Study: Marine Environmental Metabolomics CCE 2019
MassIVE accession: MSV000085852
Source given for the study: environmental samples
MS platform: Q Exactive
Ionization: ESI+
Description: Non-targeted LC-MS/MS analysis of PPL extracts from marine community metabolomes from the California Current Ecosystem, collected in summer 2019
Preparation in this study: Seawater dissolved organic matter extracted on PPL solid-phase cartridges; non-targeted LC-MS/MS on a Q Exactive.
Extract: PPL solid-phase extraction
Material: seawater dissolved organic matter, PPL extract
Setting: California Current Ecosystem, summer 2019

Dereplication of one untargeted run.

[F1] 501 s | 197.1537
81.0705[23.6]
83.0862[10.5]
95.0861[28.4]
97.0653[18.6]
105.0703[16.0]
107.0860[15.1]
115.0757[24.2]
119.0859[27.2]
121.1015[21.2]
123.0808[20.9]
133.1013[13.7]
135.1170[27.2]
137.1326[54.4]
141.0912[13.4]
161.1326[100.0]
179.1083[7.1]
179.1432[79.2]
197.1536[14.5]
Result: Level 3: related to the [M+H-H2O]+ ion of 3-hydroxylauric acid, CCCCCCCCCC(O)CC(=O)O, with -H2 (-2.0157 Da). 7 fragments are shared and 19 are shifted. That gives C12H21O2+. Treat the relationship as a lead only.
Fragment ions: m/z 81.0705 C6H9+ | m/z 83.0862 C6H11+ | m/z 95.0861 C7H11+ | m/z 97.0653 C6H9O+ | m/z 105.0703 C8H9+ (loss of C4H12O2) | m/z 107.0860 C8H11+ (loss of C4H10O2) | m/z 115.0757 C6H11O2+ (loss of C6H10) | m/z 119.0859 C9H11+ (loss of C3H10O2) | m/z 123.0808 C8H11O+ (loss of C4H10O) | m/z 135.1170 C10H15+ (loss of C2H6O2) | m/z 137.1326 C10H17+ (loss of C2H4O2) | m/z 141.0912 C8H13O2+ (loss of C4H8) | m/z 161.1326 C12H17+ (loss of 2 H2O) | m/z 179.1432 C12H19O+ (loss of H2O) | m/z 197.1536 C12H21O2+ (precursor)

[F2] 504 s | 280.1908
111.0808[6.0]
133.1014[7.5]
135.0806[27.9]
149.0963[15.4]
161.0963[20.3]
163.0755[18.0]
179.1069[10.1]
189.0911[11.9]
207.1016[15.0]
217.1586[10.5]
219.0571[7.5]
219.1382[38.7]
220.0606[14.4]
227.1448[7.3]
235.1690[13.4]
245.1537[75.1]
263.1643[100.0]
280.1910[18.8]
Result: The ion is C16H26NO3+.
Fragment ions: m/z 111.0808 C7H11O+ | m/z 135.0806 C9H11O+ | m/z 149.0963 C10H13O+ | m/z 163.0755 C10H11O2+ | m/z 179.1069 C11H15O2+ | m/z 207.1016 C12H15O3+ (loss of C4H11N) | m/z 217.1586 C15H21O+ (loss of CH5NO2) | m/z 219.1382 C14H19O2+ (loss of C2H7NO) | m/z 235.1690 C15H23O2+ (loss of CH3NO) | m/z 245.1537 C16H21O2+ (loss of H2O + NH3) | m/z 263.1643 C16H23O3+ (loss of NH3) | m/z 280.1910 C16H26NO3+ (precursor)

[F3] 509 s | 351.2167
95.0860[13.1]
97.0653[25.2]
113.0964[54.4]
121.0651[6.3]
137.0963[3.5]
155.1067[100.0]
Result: The ion is C20H31O5+.
Fragment ions: m/z 95.0860 C7H11+ | m/z 97.0653 C6H9O+ | m/z 113.0964 C7H13O+ | m/z 121.0651 C8H9O+ | m/z 155.1067 C9H15O2+

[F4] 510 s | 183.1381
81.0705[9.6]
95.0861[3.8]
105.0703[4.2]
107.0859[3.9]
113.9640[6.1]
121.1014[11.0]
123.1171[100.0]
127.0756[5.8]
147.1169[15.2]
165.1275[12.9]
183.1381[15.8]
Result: Ion C11H19O2+, likely [M+H]+ of C11H18O2; structure open.
Possible structures for C11H18O2 [M+H]+ (probability): CC1(C)CCCC2(C)OC(=O)CC12, p=9% | 6-(3-hexenyl)tetrahydro-2H-pyran-2-one, CCC=CCCC1CCCC(=O)O1, p=7% | something else, p=84%
Fragment ions: m/z 81.0705 C6H9+ | m/z 105.0703 C8H9+ (loss of C3H10O2) | m/z 123.1171 C9H15+ (loss of C2H4O2) | m/z 127.0756 C7H11O2+ (loss of C4H8) | m/z 147.1169 C11H15+ (loss of 2 H2O) | m/z 165.1275 C11H17O+ (loss of H2O) | m/z 183.1381 C11H19O2+ (precursor)

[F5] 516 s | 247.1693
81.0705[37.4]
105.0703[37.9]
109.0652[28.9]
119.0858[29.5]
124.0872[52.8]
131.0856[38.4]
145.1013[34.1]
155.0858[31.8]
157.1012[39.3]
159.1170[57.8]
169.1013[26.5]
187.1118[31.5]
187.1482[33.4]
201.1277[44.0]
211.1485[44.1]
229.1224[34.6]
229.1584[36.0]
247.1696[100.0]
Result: The ion is C16H23O2+.
Fragment ions: m/z 81.0705 C6H9+ | m/z 105.0703 C8H9+ | m/z 109.0652 C7H9O+ | m/z 119.0858 C9H11+ | m/z 131.0856 C10H11+ | m/z 169.1013 C13H13+ (loss of C3H10O2) | m/z 187.1118 C13H15O+ (loss of C3H8O) | m/z 187.1482 C14H19+ (loss of C2H4O2) | m/z 201.1277 C14H17O+ (loss of C2H6O) | m/z 211.1485 C16H19+ (loss of 2 H2O) | m/z 229.1584 C16H21O+ (loss of H2O) | m/z 247.1696 C16H23O2+ (precursor)

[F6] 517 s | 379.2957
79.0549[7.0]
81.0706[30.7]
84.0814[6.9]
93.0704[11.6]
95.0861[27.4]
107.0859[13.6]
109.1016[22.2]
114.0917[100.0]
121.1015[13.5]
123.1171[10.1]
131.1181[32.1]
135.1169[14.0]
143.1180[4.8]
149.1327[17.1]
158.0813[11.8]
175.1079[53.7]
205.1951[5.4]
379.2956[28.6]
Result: Ion C22H39N2O3+, likely [M+H]+ of C22H38N2O3; structure open.
Fragment ions: m/z 79.0549 C6H7+ | m/z 81.0706 C6H9+ | m/z 84.0814 C5H10N+ | m/z 93.0704 C7H9+ | m/z 95.0861 C7H11+ | m/z 107.0859 C8H11+ | m/z 109.1016 C8H13+ | m/z 114.0917 C6H12NO+ | m/z 123.1171 C9H15+ | m/z 131.1181 C6H15N2O+ | m/z 135.1169 C10H15+ | m/z 143.1180 C7H15N2O+ | m/z 149.1327 C11H17+ | m/z 158.0813 C7H12NO3+ | m/z 175.1079 C7H15N2O3+ | m/z 205.1951 C15H25+ | m/z 379.2956 C22H39N2O3+ (precursor)

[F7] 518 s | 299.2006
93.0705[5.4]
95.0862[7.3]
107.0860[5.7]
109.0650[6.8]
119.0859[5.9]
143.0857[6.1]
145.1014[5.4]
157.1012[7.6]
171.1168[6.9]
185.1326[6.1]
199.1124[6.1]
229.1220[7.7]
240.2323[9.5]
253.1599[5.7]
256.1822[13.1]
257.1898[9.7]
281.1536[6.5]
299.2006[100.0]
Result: The ion is C20H27O2+.
Fragment ions: m/z 93.0705 C7H9+ | m/z 95.0862 C7H11+ | m/z 107.0860 C8H11+ | m/z 109.0650 C7H9O+ | m/z 119.0859 C9H11+ | m/z 143.0857 C11H11+ | m/z 171.1168 C13H15+ | m/z 185.1326 C14H17+ | m/z 199.1124 C14H15O+ | m/z 229.1220 C15H17O2+ (loss of C5H10) | m/z 253.1599 C18H21O+ (loss of C2H6O) | m/z 256.1822 C18H24O+• | m/z 257.1898 C18H25O+ (loss of C2H2O) | m/z 299.2006 C20H27O2+ (precursor)

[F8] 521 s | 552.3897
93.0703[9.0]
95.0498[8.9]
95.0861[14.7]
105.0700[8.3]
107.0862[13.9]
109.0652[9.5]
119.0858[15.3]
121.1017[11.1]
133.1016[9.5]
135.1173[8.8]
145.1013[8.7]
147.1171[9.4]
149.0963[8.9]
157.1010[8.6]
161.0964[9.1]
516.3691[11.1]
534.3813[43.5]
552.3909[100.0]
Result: Ion C31H54NO7+, likely [M+H]+ of C31H53NO7; structure open.
Fragment ions: m/z 93.0703 C7H9+ | m/z 95.0498 C6H7O+ | m/z 95.0861 C7H11+ | m/z 105.0700 C8H9+ | m/z 107.0862 C8H11+ | m/z 109.0652 C7H9O+ | m/z 119.0858 C9H11+ | m/z 135.1173 C10H15+ | m/z 147.1171 C11H15+ | m/z 149.0963 C10H13O+ | m/z 516.3691 C31H50NO5+ (loss of 2 H2O) | m/z 534.3813 C31H52NO6+ (loss of H2O) | m/z 552.3909 C31H54NO7+ (precursor)
